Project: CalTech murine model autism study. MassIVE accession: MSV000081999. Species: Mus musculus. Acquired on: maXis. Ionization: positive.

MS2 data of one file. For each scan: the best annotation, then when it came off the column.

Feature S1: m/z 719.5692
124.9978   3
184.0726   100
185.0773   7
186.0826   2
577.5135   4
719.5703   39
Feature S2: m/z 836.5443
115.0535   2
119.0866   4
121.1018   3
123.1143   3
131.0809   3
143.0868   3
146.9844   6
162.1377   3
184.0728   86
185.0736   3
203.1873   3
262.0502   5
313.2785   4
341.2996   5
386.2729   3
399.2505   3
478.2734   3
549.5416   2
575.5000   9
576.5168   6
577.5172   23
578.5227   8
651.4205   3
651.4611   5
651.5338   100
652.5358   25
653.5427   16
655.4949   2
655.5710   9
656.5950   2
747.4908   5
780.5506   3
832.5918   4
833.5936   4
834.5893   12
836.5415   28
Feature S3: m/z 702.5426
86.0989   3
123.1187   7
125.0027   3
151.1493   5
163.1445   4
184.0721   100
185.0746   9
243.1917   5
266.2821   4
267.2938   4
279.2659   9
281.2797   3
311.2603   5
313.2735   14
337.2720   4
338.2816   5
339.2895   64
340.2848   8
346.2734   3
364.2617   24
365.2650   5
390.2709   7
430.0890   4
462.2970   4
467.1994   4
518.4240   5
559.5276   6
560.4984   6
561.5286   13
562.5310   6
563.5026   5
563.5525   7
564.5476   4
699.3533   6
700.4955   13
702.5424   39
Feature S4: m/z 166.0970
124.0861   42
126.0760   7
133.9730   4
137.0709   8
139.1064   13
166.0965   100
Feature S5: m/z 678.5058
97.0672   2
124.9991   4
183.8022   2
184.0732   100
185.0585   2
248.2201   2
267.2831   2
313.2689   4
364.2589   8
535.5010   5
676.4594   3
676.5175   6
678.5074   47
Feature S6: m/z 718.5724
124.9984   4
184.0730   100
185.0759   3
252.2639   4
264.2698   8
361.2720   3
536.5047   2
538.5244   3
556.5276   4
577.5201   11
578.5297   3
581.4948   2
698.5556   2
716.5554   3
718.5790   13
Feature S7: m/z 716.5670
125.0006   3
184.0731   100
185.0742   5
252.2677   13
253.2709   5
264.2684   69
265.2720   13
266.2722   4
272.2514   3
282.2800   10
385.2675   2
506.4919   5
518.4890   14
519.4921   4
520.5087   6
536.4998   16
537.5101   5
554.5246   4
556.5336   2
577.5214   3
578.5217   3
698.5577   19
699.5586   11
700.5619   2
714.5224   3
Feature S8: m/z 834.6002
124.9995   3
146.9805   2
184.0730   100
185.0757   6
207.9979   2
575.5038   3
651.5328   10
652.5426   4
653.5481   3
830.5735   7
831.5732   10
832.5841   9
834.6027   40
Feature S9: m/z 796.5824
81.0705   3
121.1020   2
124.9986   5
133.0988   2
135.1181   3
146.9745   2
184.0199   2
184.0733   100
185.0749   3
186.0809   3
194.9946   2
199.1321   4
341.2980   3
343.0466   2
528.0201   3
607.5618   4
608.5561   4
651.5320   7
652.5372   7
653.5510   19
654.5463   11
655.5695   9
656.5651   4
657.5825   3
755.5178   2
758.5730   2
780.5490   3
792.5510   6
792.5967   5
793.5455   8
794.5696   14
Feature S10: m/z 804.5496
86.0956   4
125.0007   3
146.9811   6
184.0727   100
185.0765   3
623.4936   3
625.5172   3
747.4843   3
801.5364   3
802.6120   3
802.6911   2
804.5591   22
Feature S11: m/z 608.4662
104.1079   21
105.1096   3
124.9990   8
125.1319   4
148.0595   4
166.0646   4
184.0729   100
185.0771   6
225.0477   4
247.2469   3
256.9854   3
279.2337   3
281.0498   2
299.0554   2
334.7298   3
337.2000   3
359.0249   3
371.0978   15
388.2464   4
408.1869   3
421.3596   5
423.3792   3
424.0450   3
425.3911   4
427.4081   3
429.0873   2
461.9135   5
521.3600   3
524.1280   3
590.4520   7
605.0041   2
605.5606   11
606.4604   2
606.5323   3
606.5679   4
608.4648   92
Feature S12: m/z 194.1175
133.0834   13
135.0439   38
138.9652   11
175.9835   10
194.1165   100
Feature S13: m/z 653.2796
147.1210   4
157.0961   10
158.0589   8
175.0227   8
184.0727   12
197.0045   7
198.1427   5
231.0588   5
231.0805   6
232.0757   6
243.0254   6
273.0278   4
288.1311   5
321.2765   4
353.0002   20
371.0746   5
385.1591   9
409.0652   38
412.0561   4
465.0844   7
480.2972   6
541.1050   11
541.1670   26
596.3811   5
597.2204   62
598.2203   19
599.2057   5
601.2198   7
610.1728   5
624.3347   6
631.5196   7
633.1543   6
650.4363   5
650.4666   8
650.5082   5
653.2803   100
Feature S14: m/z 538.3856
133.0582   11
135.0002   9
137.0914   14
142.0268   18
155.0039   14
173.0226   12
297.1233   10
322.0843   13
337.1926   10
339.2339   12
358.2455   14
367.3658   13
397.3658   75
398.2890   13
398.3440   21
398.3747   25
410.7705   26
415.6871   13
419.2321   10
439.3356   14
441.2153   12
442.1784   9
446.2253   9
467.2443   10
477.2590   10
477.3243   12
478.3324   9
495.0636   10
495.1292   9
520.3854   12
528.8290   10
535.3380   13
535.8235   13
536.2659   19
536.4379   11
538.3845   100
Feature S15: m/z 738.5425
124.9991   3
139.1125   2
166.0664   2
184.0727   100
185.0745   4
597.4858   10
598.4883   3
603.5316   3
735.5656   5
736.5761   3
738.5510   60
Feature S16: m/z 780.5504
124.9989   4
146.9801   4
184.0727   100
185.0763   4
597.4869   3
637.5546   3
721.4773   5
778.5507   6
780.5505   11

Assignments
S1 (719.5692): C39H80N2O7P+; most likely C39H79N2O7P as [M+H]+. No structure assigned. Retention 10.0 min.
Peak formulas, by exact mass: 719.5703 C39H80N2O7P+ (precursor); 184.0726 C5H15NO4P+
S2 (836.5443): C46H79NO10P+; most likely C46H78NO10P as [M+H]+. No structure assigned. Likely class: Glycerophospholipids. Retention 8.7 min.
Peak formulas, by exact mass: 836.5415 C46H79NO10P+ (precursor); 747.4908 C43H72O8P+; 651.5338 C43H71O4+; 651.4611 C41H63O6+; 577.5172 C37H69O4+; 576.5168 C33H70NO6+; 575.5000 C37H67O4+; 184.0728 C5H15NO4P+; 146.9844 C4H4O4P+
S3 (702.5426): Composition C39H77NO7P+; not identified further. Likely class: Glycerophospholipids. Retention 10.2 min.
Peak formulas, by exact mass: 702.5424 C39H77NO7P+ (precursor); 563.5026 C36H67O4+; 462.2970 C23H45NO6P+; 364.2617 C25H34NO+; 340.2848 C20H38NO3+; 339.2895 C21H39O3+; 313.2735 C19H37O3+; 279.2659 C19H35O+; 266.2821 C18H36N+; 184.0721 C5H15NO4P+
S4 (166.0970): C8H12N3O+; most likely C8H11N3O as [M+H]+. No structure assigned. Retention 10.1 min.
Peak formulas, by exact mass: 166.0965 C8H12N3O+ (precursor); 137.0709 C7H9N2O+; 124.0861 C6H10N3+
Possible structures for C8H11N3O [M+H]+ (probability): CC(=O)Nc1cc(C)cc(N)n1 (in silico): 0.07; CC(=O)Nc1ccc(C)c(N)n1 (in silico): 0.03; CC(=O)Nc1nc(N)ccc1C (in silico): 0.03; other: 0.87
S5 (678.5058): PC 28:0, C36H72NO8P, [M+H]+; phosphatidylcholine by its class-specific fragments. Retention 10.3 min.
Peak formulas, by exact mass: 678.5074 C36H73NO8P+ (precursor); 364.2589 C18H39NO4P+; 184.0732 C5H15NO4P+
S6 (718.5724): [M+H]+ of PC O-32:1, C40H80NO7P (rule-based lipid annotation). Retention 10.8 min.
Peak formulas, by exact mass: 718.5790 C40H81NO7P+ (precursor); 184.0730 C5H15NO4P+
S7 (716.5670): C40H78NO9+ fits the precursor and fragments; [M+H]+ of C40H77NO9. Structure not assigned. Retention 10.4 min.
Peak formulas, by exact mass: 536.4998 C34H66NO3+; 520.5087 C34H66NO2+; 518.4890 C34H64NO2+; 506.4919 C33H64NO2+; 264.2684 C18H34N+; 252.2677 C17H34N+; 184.0731 C9H12O4+•
S8 (834.6002): Lipid PC 40:6 (C48H84NO8P, [M+H]+); chains and positions are not fixed. Retention 10.7 min.
Peak formulas, by exact mass: 834.6027 C48H85NO8P+ (precursor); 184.0730 C5H15NO4P+
S9 (796.5824): Composition C45H83NO8P+; not identified further. Likely class: Glycerophospholipids. Retention 10.1 min.
Peak formulas, by exact mass: 653.5510 C43H73O4+; 199.1321 C11H19O3+; 184.0733 C5H15NO4P+; 124.9986 C2H6O4P+
S10 (804.5496): Lipid PC 38:7 (C46H78NO8P, [M+H]+); chains and positions are not fixed. Retention 10.4 min.
Peak formulas, by exact mass: 804.5591 C46H79NO8P+ (precursor); 184.0727 C5H15NO4P+
S11 (608.4662): lysophosphatidylcholine; LPC 24:0; C32H66NO7P; [M+H]+. Retention 9.2 min.
Peak formulas, by exact mass: 608.4648 C32H67NO7P+ (precursor); 590.4520 C32H65NO6P+; 388.2464 C16H39NO7P+; 184.0729 C5H15NO4P+; 166.0646 C12H8N+; 125.1319 C9H17+; 124.9990 C2H6O4P+
S12 (194.1175): Composition C11H16NO2+; not identified further. Retention 9.2 min.
Peak formulas, by exact mass: 194.1165 C11H16NO2+ (precursor); 135.0439 C8H7O2+
S13 (653.2796): Ion C36H40F3N2O6+; neutral C36H39F3N2O6, RDBE 17; structure open. Retention 9.0 min.
Peak formulas, by exact mass: 653.2803 C36H40F3N2O6+ (precursor); 597.2204 C32H32F3N2O6+; 541.1670 C29H26F3NO6+•; 409.0652 C23H12F3O4+; 175.0227 C6H7O6+; 158.0589 C10H8NO+; 157.0961 C7H13N2O2+
S14 (538.3856): LPE 22:0, C27H56NO7P, [M+H]+; lysophosphatidylethanolamine by its class-specific fragments. Retention 7.6 min.
Peak formulas, by exact mass: 538.3845 C27H57NO7P+ (precursor); 397.3658 C25H49O3+; 142.0268 C2H9NO4P+
S15 (738.5425): [M+H]+ of PC O-34:5, C42H76NO7P (rule-based lipid annotation). Retention 10.5 min.
Peak formulas, by exact mass: 184.0727 C5H15NO4P+
S16 (780.5504): Composition C42H80NNaO8P+; not identified further. Likely class: Glycerophospholipids. This ion alone may not settle the call. Retention 10.2 min.
Peak formulas, by exact mass: 780.5505 C42H80NNaO8P+ (precursor); 721.4773 C39H71NaO8P+
